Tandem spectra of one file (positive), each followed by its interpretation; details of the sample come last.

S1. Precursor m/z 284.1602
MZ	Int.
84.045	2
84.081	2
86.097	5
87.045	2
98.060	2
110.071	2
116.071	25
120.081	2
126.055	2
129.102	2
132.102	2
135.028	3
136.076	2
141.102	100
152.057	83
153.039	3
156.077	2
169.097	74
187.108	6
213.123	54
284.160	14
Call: Likely formula C13H21N3O4 ([M+H]+, ion C13H22N3O4+). (p = 0.99). RT 54 s.
Chance of each structure for C13H21N3O4 [M+H]+: Ala-Pro-Pro, CC(N)C(=O)N1CCCC1C(=O)N1CCCC1C(=O)O 0.34; Pro-Ala-Pro, CC(NC(=O)C1CCCN1)C(=O)N1CCCC1C(=O)O 0.06; something else 0.60
Peak formulas, by exact mass: m/z 86.097 C5H12N+ loss of C8H10N2O4; m/z 116.071 C5H10NO2+ loss of C8H12N2O2; m/z 141.102 C7H13N2O+ loss of C6H9NO3; m/z 169.097 C8H13N2O2+ loss of C5H9NO2; m/z 187.108 C8H15N2O3+ loss of C5H7NO; m/z 213.123 C10H17N2O3+ loss of C3H5NO; m/z 284.160 precursor

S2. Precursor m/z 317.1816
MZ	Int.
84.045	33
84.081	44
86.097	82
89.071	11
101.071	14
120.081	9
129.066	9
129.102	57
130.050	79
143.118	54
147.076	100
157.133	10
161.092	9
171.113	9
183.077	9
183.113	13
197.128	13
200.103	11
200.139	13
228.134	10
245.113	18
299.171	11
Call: Likely formula C13H24N4O5 ([M+H]+, ion C13H25N4O5+). (p = 0.94). RT 64 s.
Chance of each structure for C13H24N4O5 [M+H]+: Gly-Leu-Gln, CC(C)CC(NC(=O)CN)C(=O)NC(CCC(N)=O)C(=O)O 0.16; Gly-Ile-Gln, CCC(C)C(NC(=O)CN)C(=O)NC(CCC(N)=O)C(=O)O 0.12; something else 0.72
Peak formulas, by exact mass: m/z 84.045 C4H6NO+; m/z 84.081 C5H10N+; m/z 86.097 C5H12N+; m/z 89.071 C3H9N2O+; m/z 101.071 C4H9N2O+; m/z 120.081 C8H10N+ loss of C5H15N3O5; m/z 129.066 C5H9N2O2+ loss of C8H16N2O3; m/z 129.102 C6H13N2O+ loss of C7H12N2O4; m/z 130.050 C5H8NO3+ loss of C8H17N3O2; m/z 143.118 C7H15N2O+ loss of C6H10N2O4; m/z 147.076 C5H11N2O3+ loss of C8H14N2O2; m/z 157.133 C8H17N2O+ loss of C5H8N2O4; m/z 161.092 C6H13N2O3+ loss of C7H12N2O2; m/z 171.113 C8H15N2O2+ loss of C5H10N2O3; m/z 183.077 C8H11N2O3+ loss of C5H14N2O2; m/z 183.113 C9H15N2O2+ loss of C4H10N2O3; m/z 197.128 C10H17N2O2+ loss of C3H8N2O3; m/z 200.103 C8H14N3O3+ loss of C5H11NO2; m/z 200.139 C9H18N3O2+ loss of C4H7NO3; m/z 228.134 C10H18N3O3+ loss of C3H7NO2; m/z 245.113 C10H17N2O5+ loss of C3H8N2; m/z 299.171 C13H23N4O4+ loss of H2O

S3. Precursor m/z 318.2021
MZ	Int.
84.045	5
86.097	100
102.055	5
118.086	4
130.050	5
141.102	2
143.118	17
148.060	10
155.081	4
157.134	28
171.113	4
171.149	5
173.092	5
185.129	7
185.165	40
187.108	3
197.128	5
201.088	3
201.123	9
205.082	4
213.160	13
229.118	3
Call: Likely formula C14H27N3O5 ([M+H]+, ion C14H28N3O5+). (p = 1.00). RT 76 s.
Peak formulas, by exact mass: m/z 84.045 C4H6NO+; m/z 86.097 C5H12N+; m/z 102.055 C4H8NO2+; m/z 130.050 C5H8NO3+ loss of C9H20N2O2; m/z 143.118 C7H15N2O+ loss of C7H13NO4; m/z 148.060 C5H10NO4+ loss of C9H18N2O; m/z 157.134 C8H17N2O+ loss of C6H11NO4; m/z 171.149 C9H19N2O+ loss of C5H9NO4; m/z 173.092 C7H13N2O3+ loss of C7H15NO2; m/z 185.129 C9H17N2O2+ loss of C5H11NO3; m/z 185.165 C10H21N2O+ loss of C4H7NO4; m/z 197.128 C10H17N2O2+ loss of C4H11NO3; m/z 201.123 C9H17N2O3+ loss of C5H11NO2; m/z 205.082 C7H13N2O5+ loss of C7H15N; m/z 213.160 C11H21N2O2+ loss of C3H7NO3

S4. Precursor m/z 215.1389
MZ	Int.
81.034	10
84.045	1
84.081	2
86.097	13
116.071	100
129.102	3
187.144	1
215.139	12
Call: Ion formula C10H19N2O3+; adduct and structure open. (p = 1.00). RT 79 s.
Peak formulas, by exact mass: m/z 81.034 C5H5O+ loss of C5H14N2O2; m/z 86.097 C5H12N+ loss of C5H7NO3; m/z 116.071 C5H10NO2+ loss of C5H9NO; m/z 215.139 precursor

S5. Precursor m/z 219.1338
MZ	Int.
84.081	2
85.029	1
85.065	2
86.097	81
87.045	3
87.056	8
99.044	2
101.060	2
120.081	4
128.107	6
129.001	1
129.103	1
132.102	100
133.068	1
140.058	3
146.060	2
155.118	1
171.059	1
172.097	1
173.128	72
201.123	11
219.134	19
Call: C9H18N2O4, seen as [M+H]+. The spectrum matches Serylleucine, CC(C)CC(NC(=O)C(N)CO)C(=O)O (MSI level 2). Isomers are not excluded. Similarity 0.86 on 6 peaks. RT 75 s.
Peak formulas, by exact mass: m/z 86.097 C5H12N+ loss of C4H7NO4; m/z 87.056 C3H7N2O+ loss of C6H12O3; m/z 132.102 C6H14NO2+ loss of C3H5NO2; m/z 155.118 C8H15N2O+ loss of CH2O2 + H2O; m/z 173.128 C8H17N2O2+ loss of CH2O2; m/z 201.123 C9H17N2O3+ loss of H2O; m/z 219.134 precursor

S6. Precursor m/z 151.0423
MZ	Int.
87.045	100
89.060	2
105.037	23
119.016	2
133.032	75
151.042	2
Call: Likely formula C5H10O3S ([M+H]+, ion C5H11O3S+). (p = 0.97). RT 63 s.
Peak formulas, by exact mass: m/z 87.045 C4H7O2+ loss of CH4OS; m/z 105.037 C4H9OS+ loss of CH2O2; m/z 133.032 C5H9O2S+ loss of H2O; m/z 151.042 precursor

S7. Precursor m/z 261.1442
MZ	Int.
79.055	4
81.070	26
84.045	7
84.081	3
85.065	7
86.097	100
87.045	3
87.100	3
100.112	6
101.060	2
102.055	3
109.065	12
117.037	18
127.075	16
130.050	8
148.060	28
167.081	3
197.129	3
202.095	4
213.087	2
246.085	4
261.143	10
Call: Likely formula C11H20N2O5 ([M+H]+, ion C11H21N2O5+). Likely class: Carboxylic acids and derivatives. (p = 0.99). RT 61 s.
Chance of each structure for C11H20N2O5 [M+H]+: Leu-Glu, CC(C)CC(N)C(=O)NC(CCC(=O)O)C(=O)O 0.07; Isoleucylglutamate, CCC(C)C(N)C(=O)NC(CCC(=O)O)C(=O)O 0.03; something else 0.90
Peak formulas, by exact mass: m/z 79.055 C6H7+ loss of C5H14N2O5; m/z 81.070 C6H9+ loss of C5H12N2O5; m/z 84.045 C4H6NO+ loss of C7H15NO4; m/z 85.065 C5H9O+ loss of C6H12N2O4; m/z 86.097 C5H12N+ loss of C6H9NO5; m/z 100.112 C6H14N+ loss of C5H7NO5; m/z 109.065 C7H9O+ loss of C4H12N2O4; m/z 127.075 C7H11O2+ loss of C4H10N2O3; m/z 130.050 C5H8NO3+ loss of C6H13NO2; m/z 148.060 C5H10NO4+ loss of C6H11NO; m/z 261.143 precursor

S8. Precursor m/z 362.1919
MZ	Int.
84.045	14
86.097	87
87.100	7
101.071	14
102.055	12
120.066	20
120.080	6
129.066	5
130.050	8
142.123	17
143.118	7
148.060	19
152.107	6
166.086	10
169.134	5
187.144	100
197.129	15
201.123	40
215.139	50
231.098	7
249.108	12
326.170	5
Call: Likely formula C15H27N3O7 ([M+H]+, ion C15H28N3O7+). (p = 0.99). RT 81 s.
Chance of each structure for C15H27N3O7 [M+H]+: Leu-Thr-Glu, CC(C)CC(N)C(=O)NC(C(=O)NC(CCC(=O)O)C(=O)O)C(C)O 0.12; Ile-Thr-Glu, CCC(C)C(N)C(=O)NC(C(=O)NC(CCC(=O)O)C(=O)O)C(C)O 0.09; something else 0.79
Peak formulas, by exact mass: m/z 84.045 C4H6NO+; m/z 86.097 C5H12N+; m/z 101.071 C4H9N2O+; m/z 102.055 C4H8NO2+; m/z 120.066 C4H10NO3+; m/z 120.080 C8H10N+; m/z 129.066 C5H9N2O2+; m/z 130.050 C5H8NO3+; m/z 142.123 C8H16NO+; m/z 143.118 C7H15N2O+; m/z 148.060 C5H10NO4+; m/z 152.107 C9H14NO+; m/z 166.086 C9H12NO2+ loss of C6H16N2O5; m/z 169.134 C9H17N2O+ loss of C6H11NO6; m/z 187.144 C9H19N2O2+ loss of C6H9NO5; m/z 197.129 C10H17N2O2+ loss of C5H11NO5; m/z 201.123 C9H17N2O3+ loss of C6H11NO4; m/z 215.139 C10H19N2O3+ loss of C5H9NO4; m/z 231.098 C9H15N2O5+ loss of C6H13NO2; m/z 249.108 C9H17N2O6+ loss of C6H11NO

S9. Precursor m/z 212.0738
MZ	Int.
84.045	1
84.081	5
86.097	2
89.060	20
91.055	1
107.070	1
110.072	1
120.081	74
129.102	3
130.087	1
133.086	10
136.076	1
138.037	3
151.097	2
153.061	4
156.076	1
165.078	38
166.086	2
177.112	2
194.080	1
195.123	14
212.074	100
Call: Formula C10H13NO2S ([M+H]+), rings plus double bonds: 5. No structure assigned. RT 64 s.
Peak formulas, by exact mass: m/z 84.081 C5H10N+ loss of C5H4O2S; m/z 120.081 C8H10N+ loss of C2H4O2S; m/z 165.078 C9H11NO2+•; m/z 212.074 precursor

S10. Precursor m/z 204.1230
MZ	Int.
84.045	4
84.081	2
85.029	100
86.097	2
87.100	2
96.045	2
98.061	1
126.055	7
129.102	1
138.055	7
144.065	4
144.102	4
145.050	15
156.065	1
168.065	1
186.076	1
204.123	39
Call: Ion formula C9H18NO4+; adduct and structure open. (p = 1.00). RT 51 s.
Peak formulas, by exact mass: m/z 84.045 C4H6NO+ loss of C5H12O3; m/z 85.029 C4H5O2+ loss of C5H13NO2; m/z 126.055 C6H8NO2+ loss of C3H10O2; m/z 138.055 C7H8NO2+ loss of C2H10O2; m/z 144.065 C6H10NO3+ loss of C3H8O; m/z 145.050 C6H9O4+ loss of C3H9N; m/z 204.123 precursor

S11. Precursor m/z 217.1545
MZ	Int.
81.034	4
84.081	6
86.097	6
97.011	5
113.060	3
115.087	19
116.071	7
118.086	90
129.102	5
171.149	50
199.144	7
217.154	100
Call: Likely formula C10H20N2O3 ([M+H]+, ion C10H21N2O3+). Likely class: Carboxylic acids and derivatives. (p = 0.95). RT 68 s.
Peak formulas, by exact mass: m/z 81.034 C5H5O+ loss of C5H16N2O2; m/z 84.081 C5H10N+ loss of C5H11NO3; m/z 86.097 C5H12N+ loss of C5H9NO3; m/z 115.087 C5H11N2O+ loss of C5H10O2; m/z 116.071 C5H10NO2+ loss of C5H11NO; m/z 118.086 C5H12NO2+ loss of C5H9NO; m/z 129.102 C6H13N2O+ loss of C4H8O2; m/z 171.149 C9H19N2O+ loss of CH2O2; m/z 199.144 C10H19N2O2+ loss of H2O; m/z 217.154 precursor

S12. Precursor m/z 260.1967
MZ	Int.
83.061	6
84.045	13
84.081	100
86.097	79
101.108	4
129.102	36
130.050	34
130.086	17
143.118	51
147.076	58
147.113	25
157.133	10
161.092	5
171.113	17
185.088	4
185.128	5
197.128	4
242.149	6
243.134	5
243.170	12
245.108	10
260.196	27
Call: Formula C12H25N3O3, ion [M+H]+. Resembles Lysyl-Isoleucine (CCC(C)C(NC(=O)C(N)CCCCN)C(=O)O) but not peak for peak; possibly an isomer. Could also be isoleucyl-lysine (CCC(C)C(N)C(=O)NC(CCCCN)C(=O)O). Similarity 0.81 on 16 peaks. RT 53 s.
Peak formulas, by exact mass: m/z 84.045 C4H6NO+ loss of C8H20N2O2; m/z 84.081 C5H10N+ loss of C7H16N2O3; m/z 86.097 C5H12N+ loss of C7H14N2O3; m/z 101.108 C5H13N2+ loss of C7H13NO3; m/z 129.102 C6H13N2O+ loss of C6H13NO2; m/z 130.050 C5H8NO3+ loss of C7H18N2; m/z 130.086 C6H12NO2+ loss of C6H14N2O; m/z 143.118 C7H15N2O+ loss of C5H11NO2; m/z 147.076 C5H11N2O3+ loss of C7H15N; m/z 147.113 C6H15N2O2+ loss of C6H11NO; m/z 171.113 C8H15N2O2+ loss of C4H11NO; m/z 243.170 C12H23N2O3+ loss of NH3; m/z 260.196 precursor

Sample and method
Source given for the study: environmental samples
MS platform: Q Exactive
Preparation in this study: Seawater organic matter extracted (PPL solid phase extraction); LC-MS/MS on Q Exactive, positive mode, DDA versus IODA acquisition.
Method: IODA acquisition, positive mode
Material: seawater dissolved organic matter
Data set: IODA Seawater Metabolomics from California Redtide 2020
